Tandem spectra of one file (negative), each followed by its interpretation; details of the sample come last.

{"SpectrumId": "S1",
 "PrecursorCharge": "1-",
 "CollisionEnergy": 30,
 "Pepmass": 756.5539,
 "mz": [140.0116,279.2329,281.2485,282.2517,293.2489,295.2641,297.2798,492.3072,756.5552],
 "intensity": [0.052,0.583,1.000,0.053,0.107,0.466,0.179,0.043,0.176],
 "ann": ["C2H7NO4P-","C18H31O2-","C18H33O2-","","C19H33O2-","C19H35O2-","C19H37O2-","","precursor"]}
Call: [M-H]- of PE 37:2, C42H80NO8P (rule-based lipid annotation). tR 15.4 min.

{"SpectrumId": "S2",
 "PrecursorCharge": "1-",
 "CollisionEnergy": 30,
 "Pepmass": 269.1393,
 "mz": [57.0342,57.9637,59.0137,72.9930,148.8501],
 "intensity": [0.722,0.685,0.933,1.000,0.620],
 "ann": ["C3H5O-","","C2H3O2-","C2HO3-",""]}
Call: The ion is C14H21O5-. (p = 0.91). tR 15.4 min.

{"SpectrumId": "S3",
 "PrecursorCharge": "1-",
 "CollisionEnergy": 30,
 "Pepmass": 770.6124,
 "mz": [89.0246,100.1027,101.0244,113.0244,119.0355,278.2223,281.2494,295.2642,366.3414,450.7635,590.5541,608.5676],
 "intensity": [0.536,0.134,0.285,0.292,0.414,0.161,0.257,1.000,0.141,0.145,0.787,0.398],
 "ann": ["C3H5O3-","","C4H5O3-","C5H5O3-","C4H7O4-","","C18H33O2-","C19H35O2-","","","",""]}
Call: [M-H]- of HexCer 38:1;O3, C44H85NO9. (p = 0.90). tR 15.4 min.

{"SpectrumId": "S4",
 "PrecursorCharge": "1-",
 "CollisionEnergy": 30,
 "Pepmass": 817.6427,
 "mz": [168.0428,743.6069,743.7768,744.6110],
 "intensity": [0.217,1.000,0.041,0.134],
 "ann": ["C4H11NO4P-","C42H84N2O6P- loss of C3H6O2","",""]}
Call: [M+CH3COO]- of SM 38:1;O2, C43H87N2O6P. (p = 0.98). tR 15.4 min.

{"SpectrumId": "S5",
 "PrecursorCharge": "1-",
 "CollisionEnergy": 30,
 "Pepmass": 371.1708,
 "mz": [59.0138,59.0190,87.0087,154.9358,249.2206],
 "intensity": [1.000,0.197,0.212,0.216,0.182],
 "ann": ["C2H3O2-","","C3H3O3-","",""]}
Call: The ion is C18H27O8-. (p = 0.90). tR 15.4 min.

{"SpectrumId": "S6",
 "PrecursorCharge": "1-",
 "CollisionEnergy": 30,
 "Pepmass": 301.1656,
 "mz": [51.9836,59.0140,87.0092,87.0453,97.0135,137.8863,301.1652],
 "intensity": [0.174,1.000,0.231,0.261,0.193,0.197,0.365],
 "ann": ["","C2H3O2-","C3H3O3-","C4H7O2-","CH5O5-","","precursor"]}
Call: The ion is C15H25O6-. (p = 0.99). tR 15.4 min.

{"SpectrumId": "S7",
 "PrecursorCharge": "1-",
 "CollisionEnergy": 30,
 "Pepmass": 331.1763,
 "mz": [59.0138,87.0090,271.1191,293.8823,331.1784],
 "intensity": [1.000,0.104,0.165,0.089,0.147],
 "ann": ["C2H3O2-","C3H3O3-","C13H19O6- loss of C3H8O","","precursor"]}
Call: The ion is C16H27O7-. (p = 0.98). tR 15.4 min.

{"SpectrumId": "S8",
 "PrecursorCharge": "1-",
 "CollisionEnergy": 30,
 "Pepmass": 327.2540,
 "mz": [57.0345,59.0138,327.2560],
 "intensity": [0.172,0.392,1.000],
 "ann": ["C3H5O-","C2H3O2-","precursor"]}
Call: The ion is C19H35O4-. (p = 0.98). tR 15.4 min.

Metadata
Species: Caenorhabditis elegans
MS platform: Thermo Orbitrap ID-X Tribrid
Sample metadata: method: negative mode lipidomics, C18; material: whole worms (day 1 adults); time: day 1 adult; genotype: wild type; medium: NGM plates with OP50, 51 mM NaCl; chromatography: Reversed phase; Thermo Accucore Vanquish C18+ UHPLC (100 x 2.1mm, 1.5um)
Title: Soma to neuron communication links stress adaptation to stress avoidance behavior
